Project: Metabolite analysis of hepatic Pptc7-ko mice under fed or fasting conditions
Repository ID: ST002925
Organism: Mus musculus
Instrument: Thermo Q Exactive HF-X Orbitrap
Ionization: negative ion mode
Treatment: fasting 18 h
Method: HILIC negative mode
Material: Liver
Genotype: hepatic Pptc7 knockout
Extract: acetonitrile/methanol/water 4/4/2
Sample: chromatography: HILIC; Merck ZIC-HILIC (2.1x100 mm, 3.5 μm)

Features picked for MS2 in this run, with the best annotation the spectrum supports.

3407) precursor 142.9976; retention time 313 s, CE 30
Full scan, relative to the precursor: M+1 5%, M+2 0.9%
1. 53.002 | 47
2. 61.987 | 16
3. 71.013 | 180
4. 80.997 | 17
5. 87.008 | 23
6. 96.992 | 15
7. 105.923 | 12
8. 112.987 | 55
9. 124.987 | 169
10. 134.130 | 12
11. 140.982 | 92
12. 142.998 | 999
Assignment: Ion formula C5H3O5-; adduct and structure open.
Annotated peaks: m/z 53.002 C3HO- loss of C2H2O4; m/z 71.013 C3H3O2- loss of C2O3; m/z 80.997 C4HO2- loss of CH2O3; m/z 87.008 C3H3O3- loss of C2O2; m/z 96.992 C4HO3- loss of CH2O2; m/z 112.987 C4HO4- loss of CH2O; m/z 142.998 C5H3O5- precursor

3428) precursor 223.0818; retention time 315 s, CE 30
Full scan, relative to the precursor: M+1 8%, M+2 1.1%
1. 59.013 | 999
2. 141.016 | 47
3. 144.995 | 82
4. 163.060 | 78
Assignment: Ion formula C8H15O7-; adduct and structure open.
Possible structures for C6H12O5 [M+CH3COO]- (probability): Rhamnose, CC1OC(O)C(O)C(O)C1O (0.49); 1,5-anhydro-glucitol, OCC1OCC(O)C(O)C1O (0.08); other (0.43)
Annotated peaks: m/z 59.013 C2H3O2-; m/z 163.060 C6H11O5- loss of C2H4O2

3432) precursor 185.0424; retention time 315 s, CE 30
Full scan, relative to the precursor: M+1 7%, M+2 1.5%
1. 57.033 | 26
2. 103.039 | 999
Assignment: Likely formula C6H12O5 ([M+Na-2H]-, ion C6H10NaO5-). Class: Organooxygen compounds. Another ion of the same compound would help confirm this.
Annotated peaks: m/z 103.039 C4H7O3- loss of C2H3NaO2

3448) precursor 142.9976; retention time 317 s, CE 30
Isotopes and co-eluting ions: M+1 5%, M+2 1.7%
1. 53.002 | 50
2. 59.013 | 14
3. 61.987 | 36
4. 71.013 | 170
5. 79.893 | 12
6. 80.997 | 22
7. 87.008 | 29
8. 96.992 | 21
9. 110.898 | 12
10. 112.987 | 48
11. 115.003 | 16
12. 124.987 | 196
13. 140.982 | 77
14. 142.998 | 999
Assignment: Ion formula C5H3O5-; adduct and structure open.
Annotated peaks: m/z 53.002 C3HO- loss of C2H2O4; m/z 59.013 C2H3O2- loss of C3O3; m/z 71.013 C3H3O2- loss of C2O3; m/z 80.997 C4HO2- loss of CH2O3; m/z 87.008 C3H3O3- loss of C2O2; m/z 96.992 C4HO3- loss of CH2O2; m/z 112.987 C4HO4- loss of CH2O; m/z 115.003 C4H3O4- loss of CO; m/z 142.998 C5H3O5- precursor

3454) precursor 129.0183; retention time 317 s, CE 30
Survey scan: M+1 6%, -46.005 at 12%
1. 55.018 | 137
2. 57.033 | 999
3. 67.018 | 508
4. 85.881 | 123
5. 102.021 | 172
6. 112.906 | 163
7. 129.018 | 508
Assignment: Ion formula C5H5O4-; adduct and structure open.
Annotated peaks: m/z 55.018 C3H3O- loss of C2H2O3; m/z 57.033 C3H5O- loss of C2O3; m/z 67.018 C4H3O- loss of CH2O3; m/z 129.018 C5H5O4- precursor

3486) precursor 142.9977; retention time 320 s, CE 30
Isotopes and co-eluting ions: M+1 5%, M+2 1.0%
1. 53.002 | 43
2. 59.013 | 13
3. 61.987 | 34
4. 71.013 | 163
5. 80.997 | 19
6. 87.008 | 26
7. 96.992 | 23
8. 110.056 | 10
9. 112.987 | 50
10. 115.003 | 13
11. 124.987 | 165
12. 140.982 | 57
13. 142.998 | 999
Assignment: Ion formula C5H3O5-; adduct and structure open.
Annotated peaks: m/z 53.002 C3HO- loss of C2H2O4; m/z 59.013 C2H3O2- loss of C3O3; m/z 71.013 C3H3O2- loss of C2O3; m/z 80.997 C4HO2- loss of CH2O3; m/z 87.008 C3H3O3- loss of C2O2; m/z 96.992 C4HO3- loss of CH2O2; m/z 112.987 C4HO4- loss of CH2O; m/z 115.003 C4H3O4- loss of CO; m/z 142.998 C5H3O5- precursor

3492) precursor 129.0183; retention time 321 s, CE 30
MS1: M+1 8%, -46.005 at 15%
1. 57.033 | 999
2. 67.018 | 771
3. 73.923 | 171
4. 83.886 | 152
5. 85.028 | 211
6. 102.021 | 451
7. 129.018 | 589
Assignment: Ion formula C5H5O4-; adduct and structure open.
Annotated peaks: m/z 57.033 C3H5O- loss of C2O3; m/z 67.018 C4H3O- loss of CH2O3; m/z 85.028 C4H5O2- loss of CO2; m/z 129.018 C5H5O4- precursor

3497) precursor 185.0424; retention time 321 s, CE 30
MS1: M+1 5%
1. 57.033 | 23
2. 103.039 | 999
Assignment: Likely formula C6H12O5 ([M+Na-2H]-, ion C6H10NaO5-). Another ion of the same compound would help confirm this.
Annotated peaks: m/z 103.039 C4H7O3- loss of C2H3NaO2
